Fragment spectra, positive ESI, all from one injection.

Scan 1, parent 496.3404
# Dominant
184.073 [C5H15NO4P+]
# Intermediate
496.338 [precursor]; 104.106 [C5H14NO+]
# Minor
124.999 [C2H6O4P+]; 185.076; 313.273 [C19H37O3+ loss of C5H14NO4P]; 478.331
Annotation: Level 3: LPC 16:0 | C24H50NO7P | [M+H]+. Elutes at 423 s.

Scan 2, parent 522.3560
# Dominant
184.073 [C5H15NO4P+]
# Intermediate
522.356 [precursor]; 104.107 [C5H14NO+]
# Minor
185.076; 124.999 [C2H6O4P+]; 504.344 [C26H51NO6P+ loss of H2O]; 339.289 [C21H39O3+ loss of C5H14NO4P]
Annotation: Level 3: LPC 18:1 | C26H52NO7P | [M+H]+. Elutes at 430 s.

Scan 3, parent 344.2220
# Dominant
135.043 [C8H7O2+]
# Intermediate
344.222 [precursor]; 112.075 [C6H10NO+ (piece *C(=O)N1CCCCC1)]
# Minor
136.047; 86.097 [C5H12N+ (piece *N1CCCCC1)]; 222.184 [C14H24NO+ (piece *C=CCCCCCCC(=O)N1CCCCC1)]
Annotation: Putatively Piperolein B (C21H29NO3, [M+H]+): O=C(CCCCCCC=Cc1ccc2c(c1)OCO2)N1CCCCC1. (Benzodioxoles). Elutes at 443 s.

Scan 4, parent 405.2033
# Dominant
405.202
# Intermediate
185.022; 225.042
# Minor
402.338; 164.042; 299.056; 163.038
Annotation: No confident match or formula. Elutes at 450 s.

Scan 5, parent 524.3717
# Dominant
184.073 [C5H15NO4P+]
# Intermediate
104.106 [C5H14NO+]; 524.371 [precursor]
# Minor
185.075; 506.361 [C26H53NO6P+ loss of H2O]; 125.000 [C2H6O4P+]; 86.096 [C5H12N+]
Annotation: Fragments are those of a lysophosphatidylcholine. Mass fits LPC 18:0, C26H54NO7P, as [M+H]+. The spectrum gives chain length, not branching or attachment site. Elutes at 460 s.

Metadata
Source given for the study: food metagenome
Instrument: maXis
Preparation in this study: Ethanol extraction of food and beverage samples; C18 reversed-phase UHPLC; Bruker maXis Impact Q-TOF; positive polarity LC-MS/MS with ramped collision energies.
Sample metadata: material: food and beverage; extract: ethanol; method: C18 RP-UHPLC, Bruker maXis Impact Q-TOF, positive mode LC-MS/MS
Project: Global Foodomics dataset 3500
Keywords: food
Repository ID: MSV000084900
